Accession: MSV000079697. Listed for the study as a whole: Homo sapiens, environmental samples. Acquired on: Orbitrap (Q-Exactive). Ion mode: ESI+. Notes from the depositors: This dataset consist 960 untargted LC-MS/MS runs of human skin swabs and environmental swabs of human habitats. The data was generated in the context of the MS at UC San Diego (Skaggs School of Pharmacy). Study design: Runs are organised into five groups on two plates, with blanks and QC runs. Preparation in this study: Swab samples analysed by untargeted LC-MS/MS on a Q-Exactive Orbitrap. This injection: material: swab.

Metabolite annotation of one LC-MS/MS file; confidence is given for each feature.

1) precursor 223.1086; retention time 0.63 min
(109.0651 2)
(120.0809 100) C8H10N+
(121.0843 10)
(155.9745 10)
(156.9839 3)
(166.0861 24) C9H12NO2+ (C2H3NO lost)
(167.0898 3)
(177.1021 8) C10H13N2O+ (CH2O2 lost)
(177.9563 6)
(178.0861 6) C10H12NO2+ (CH3NO lost)
(200.9721 8)
Ion formula C11H15N2O3+; adduct and structure open. May be an in-source fragment.

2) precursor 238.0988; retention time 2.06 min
(125.0153 77) C7H6Cl+ chlorobenzyl
(127.0123 15)
(152.0259 7) C8H7ClN+ (C5H10O lost)
(163.0306 12) C10H8Cl+ (C3H9NO lost)
(179.0617 48) C11H12Cl+ (C2H5NO lost)
(180.0652 8)
(181.0589 11)
(207.0568 53) C12H12ClO+ (CH5N lost)
(208.0602 9)
(209.0537 13)
(220.0884 57) C13H15ClN+ (H2O lost)
(221.0917 9)
(222.0852 13)
(238.0988 100) C13H17ClNO+ precursor
Best structure, with high confidence: Ketamine, CNC1(c2ccccc2Cl)CCCCC1=O (C13H16ClNO, [M+H]+).
Structure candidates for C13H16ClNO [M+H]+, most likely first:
  Ketamine, CNC1(c2ccccc2Cl)CCCCC1=O: 0.93
  none of these: 0.07

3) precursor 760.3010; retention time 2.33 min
(145.0647 6) C10H9O+
(167.0724 22) C12H9N+•
(173.0595 39) C11H9O2+
(190.0650 11) C14H8N+
(205.0856 100) C12H13O3+
(206.0891 14)
(217.0856 27) C13H13O3+
(235.0959 20) C13H15O4+
(247.0962 6) C14H15O4+
(249.1118 18) C14H17O4+
(265.1066 34) C14H17O5+
(330.1088 6)
(383.1484 9) C22H23O6+
(401.1590 10) C22H25O7+
Ion formula C34H50NO18+; adduct and structure open.

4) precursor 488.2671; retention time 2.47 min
(87.0445 22) C4H7O2+
(89.0601 36) C4H9O2+
(103.0393 100) C4H7O3+
(103.0756 15) C5H11O2+
(104.0426 5)
(113.0599 54) C6H9O2+
(131.0704 10) C6H11O3+
(133.0858 28) C6H13O3+
(147.0650 9) C6H11O4+
(147.1016 5) C7H15O3+
(175.0963 4) C8H15O4+
(177.1121 9) C8H17O4+
(235.1211 5)
(395.2269 11) C18H35O9+ (C2H7NO3 lost)
Likely formula C20H38O12 ([M+NH4]+, ion C20H42NO12+).
Structure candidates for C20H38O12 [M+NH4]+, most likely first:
  COC(=O)CCOCCOCCOCCOCCOCCOCCOCCOCC(=O)O: 0.24
  CC(=O)OCCOCCOCCOCCOCCOCCOCCOCCOCC(=O)O: 0.17
  O=CCOCCOCCOCCOCCOCCOCCOCCOCCOCC(=O)O (in silico): 0.03
  none of these: 0.56

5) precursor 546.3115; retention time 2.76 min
(87.0445 14) C4H7O2+
(89.0601 24) C4H9O2+
(103.0393 90) C4H7O3+
(104.0437 3)
(121.0875 3)
(127.0753 100) C7H11O2+
(128.0788 8)
(131.0703 6) C6H11O3+
(133.0859 21) C6H13O3+
(147.0649 9) C6H11O4+
(177.1121 6) C8H17O4+
(181.0493 8) C9H9O4+
(191.0910 4)
(235.1211 6)
Likely formula C23H44O13 ([M+NH4]+, ion C23H48NO13+).

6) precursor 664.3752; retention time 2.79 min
(87.0445 26) C4H7O2+
(89.0601 33) C4H9O2+
(103.0393 100) C4H7O3+
(103.0768 8)
(104.0438 5)
(113.0599 42) C6H9O2+
(117.0912 4) C6H13O2+
(131.0702 8) C6H11O3+
(133.0858 23) C6H13O3+
(147.0650 11) C6H11O4+
(175.0988 4)
(177.1118 7) C8H17O4+
(191.0911 4) C8H15O5+
(235.1170 4) C10H19O6+
Likely formula C28H54O16 ([M+NH4]+, ion C28H58NO16+).
Structure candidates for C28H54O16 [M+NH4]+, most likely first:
  COC(=O)CCOCCOCCOCCOCCOCCOCCOCCOCCOCCOCCOCCOCC(=O)O: 0.23
  CC(=O)OCCOCCOCCOCCOCCOCCOCCOCCOCCOCCOCCOCCOCC(=O)O: 0.11
  COC(=O)COCCOCCOCCOCCOCCOCCOCCOCCOCCOCCOCCOCC(=O)OC: 0.09
  COC(=O)CCOCCOCCOCCOCCOCCOCCOCCOCCOCCOCCOCCOC(=O)OC (in silico): 0.03
  none of these: 0.54

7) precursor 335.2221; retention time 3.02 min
(81.0703 43) C6H9+
(93.0712 45)
(95.0495 41) C6H7O+
(95.0859 40) C7H11+
(99.0444 58) C5H7O2+
(105.0701 37) C8H9+
(107.0870 42)
(109.0286 45) C6H5O2+
(109.0662 35)
(119.0858 44) C9H11+
(131.0854 35) C10H11+
(221.0785 34)
(299.2001 100) C20H27O2+ (2 H2O lost)
(317.2160 60)
Ion formula C20H31O4+; adduct and structure open.

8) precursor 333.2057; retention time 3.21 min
(81.0704 37) C6H9+
(93.0703 29) C7H9+
(95.0860 36) C7H11+
(107.0858 31) C8H11+
(109.0650 28) C7H9O+
(123.0805 29) C8H11O+
(125.0976 34)
(137.0597 43) C8H9O2+
(167.0724 44)
(213.1273 30) C15H17O+
(297.1846 63) C20H25O2+ (2 H2O lost)
(315.1949 100) C20H27O3+ (H2O lost)
(316.1984 31)
(333.2104 33)
Ion formula C20H29O4+; adduct and structure open.

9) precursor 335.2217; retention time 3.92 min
(81.0704 34) C6H9+
(93.0704 29) C7H9+
(95.0869 31)
(105.0702 25) C8H9+
(107.0857 32) C8H11+
(109.0663 24)
(119.0871 30)
(123.0806 26) C8H11O+
(125.0977 26)
(133.1013 25) C10H13+
(145.1011 25) C11H13+
(147.1171 24) C11H15+
(299.1995 37) C20H27O2+ (2 H2O lost)
(335.2246 100) C20H31O4+ precursor
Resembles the [M+H]+ spectrum of Verrucarol (CC1=CC2OC3CC(O)C(C)(C2(CO)CC1)C31CO1, m/z 267.1591); the precursor differs by +C5H8. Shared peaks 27, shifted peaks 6. So [M+H]+ of C20H30O4. Treat the relationship as a lead only.

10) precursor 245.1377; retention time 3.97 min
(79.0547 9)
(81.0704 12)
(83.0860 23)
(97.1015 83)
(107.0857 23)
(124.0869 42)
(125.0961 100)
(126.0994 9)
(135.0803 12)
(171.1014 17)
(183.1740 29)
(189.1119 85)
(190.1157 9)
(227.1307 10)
Unassigned.

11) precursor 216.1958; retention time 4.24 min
(81.0704 29) C6H9+
(83.0860 2) C6H11+
(85.1017 34) C6H13+
(86.1049 3)
(95.0859 37) C7H11+
(96.0891 3)
(137.1324 7)
(155.1428 29) C10H19O+ (C2H7NO lost)
(156.1463 4)
(198.1851 29) C12H24NO+ (H2O lost)
(199.1691 100) C12H23O2+ (NH3 lost)
(200.1723 15)
(216.1956 57) C12H26NO2+ precursor
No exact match. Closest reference: Myristoyl Ethanolamide, CCCCCCCCCCCCCC(=O)NCCO ([M+H]+ 272.2584), shifted by -56.0626 (-C4H8). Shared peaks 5, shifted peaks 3. Ion C12H26NO2+, neutral C12H25NO2. The link is tentative.

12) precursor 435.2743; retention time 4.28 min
(97.1016 6) C7H13+
(107.0858 5) C8H11+
(109.1014 13) C8H13+
(125.0961 12) C8H13O+
(173.1173 6) C9H17O3+
(189.1119 12) C9H17O4+
(227.1274 22) C12H19O4+
(228.1309 5)
(229.1432 15) C12H21O4+
(230.1462 5)
(245.1377 15) C12H21O5+
(399.2372 12)
(400.2407 7)
(435.2725 100) C25H39O6+ precursor
Precursor ion composition C25H39O6+; no structure assigned.

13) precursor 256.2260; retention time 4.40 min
(75.0639 11)
(81.0704 31) C6H9+
(83.0860 23) C6H11+
(85.1017 34) C6H13+
(95.0859 67) C7H11+
(97.1014 12) C7H13+
(99.0444 8) C5H7O2+
(99.0819 13)
(109.1014 49) C8H13+
(123.1183 14)
(183.1768 48)
(200.2038 37)
(221.1536 14)
(256.2267 100) C15H30NO2+ precursor
Ion formula C15H30NO2+; adduct and structure open.

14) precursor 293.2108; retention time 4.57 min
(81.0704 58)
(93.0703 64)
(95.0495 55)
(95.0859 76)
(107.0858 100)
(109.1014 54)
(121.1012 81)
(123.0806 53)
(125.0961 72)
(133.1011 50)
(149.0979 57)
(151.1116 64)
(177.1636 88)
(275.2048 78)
Not annotated.

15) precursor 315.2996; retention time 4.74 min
(81.0703 3)
(83.0860 3)
(93.0701 2)
(95.0859 5) C7H11+
(97.1016 4)
(105.0338 3)
(109.1014 3)
(125.0960 2)
(149.0596 17)
(150.0629 2)
(254.2475 100) C16H32NO+ (C2H7NO lost)
(255.2507 21)
(280.2629 3)
(315.3003 11) C18H39N2O2+ precursor
Likely formula C18H38N2O2 ([M+H]+, ion C18H39N2O2+).

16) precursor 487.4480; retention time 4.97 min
(81.0704 7) C6H9+
(93.0703 6) C7H9+
(95.0860 9) C7H11+
(107.0858 7) C8H11+
(109.1015 7) C8H13+
(121.1014 5) C9H13+
(125.0978 4)
(226.2200 4)
(227.2003 16) C14H27O2+
(228.2039 4)
(244.1924 4)
(244.2034 5)
(244.2269 100) C14H30NO2+
(245.2301 18)
Ion formula C28H59N2O4+; adduct and structure open.

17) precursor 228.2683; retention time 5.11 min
(85.1016 3) C6H13+
(95.0859 1)
(109.1012 1)
(151.0391 1)
(212.2368 3) C14H30N+ (CH4 lost)
(228.2683 100) C15H34N+ precursor
Ion formula C15H34N+; adduct and structure open.

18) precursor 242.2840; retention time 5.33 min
(81.0704 2)
(83.0859 1) C6H11+
(85.1017 12) C6H13+
(86.1049 1)
(95.0859 3)
(97.1023 1)
(99.0818 1)
(105.0350 1)
(109.1013 2)
(121.1026 1)
(123.1183 1)
(226.1800 1)
(227.2000 2)
(242.2839 100) C16H36N+ precursor
Ion formula C16H36N+; adduct and structure open.
Structure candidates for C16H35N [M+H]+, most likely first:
  Hexadecylamine, CCCCCCCCCCCCCCCCN: 0.21
  none of these: 0.79

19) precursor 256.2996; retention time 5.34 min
(83.0861 1) C6H11+
(85.1017 2) C6H13+
(95.0858 1)
(240.2682 2) C16H34N+ (CH4 lost)
(256.2996 100) C17H38N+ precursor
Ion formula C17H38N+; adduct and structure open.

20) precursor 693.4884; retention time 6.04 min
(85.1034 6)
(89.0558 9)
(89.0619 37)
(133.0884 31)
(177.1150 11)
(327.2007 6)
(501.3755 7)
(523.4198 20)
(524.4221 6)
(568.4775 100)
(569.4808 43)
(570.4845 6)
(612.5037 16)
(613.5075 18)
No confident match or formula.

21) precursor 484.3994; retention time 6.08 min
(81.0704 14) C6H9+
(85.0653 35) C5H9O+
(99.0444 100) C5H7O2+
(101.0601 46) C5H9O2+
(113.0599 32) C6H9O2+
(129.0545 20) C6H9O3+
(133.1012 46) C10H13+
(147.1167 24) C11H15+
(151.1117 13) C10H15O+
(157.1030 13)
(165.1277 12) C11H17O+
(175.1116 54) C12H15O+
(193.1222 76) C12H17O2+
(211.1326 93) C12H19O3+
Likely formula C28H50O5 ([M+NH4]+, ion C28H54NO5+).

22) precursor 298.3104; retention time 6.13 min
(81.0712 1)
(83.0867 1)
(85.1016 6) C6H13+
(87.0453 1)
(89.0609 1)
(95.0868 1)
(97.1021 1) C7H13+
(109.1019 1) C8H13+
(256.2679 1)
(257.2698 1)
(258.2787 2) C16H36NO+ (C3H4 lost)
(268.2631 3) C17H34NO+ (C2H6 lost)
(282.2842 1)
(298.3104 100) C19H40NO+ precursor
Ion formula C19H40NO+; adduct and structure open.

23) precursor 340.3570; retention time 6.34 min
(85.1024 1)
(88.0761 17) C4H10NO+
(89.0803 1)
(340.3568 100) C22H46NO+ precursor
Ion formula C22H46NO+; adduct and structure open.
Structure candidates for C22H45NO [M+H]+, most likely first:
  Docosanamide, CCCCCCCCCCCCCCCCCCCCCC(N)=O: 0.26
  4-octadecylmorpholine, CCCCCCCCCCCCCCCCCCN1CCOCC1: 0.05
  4-(16-methylheptadecyl)morpholine, CC(C)CCCCCCCCCCCCCCCN1CCOCC1: 0.03
  none of these: 0.66
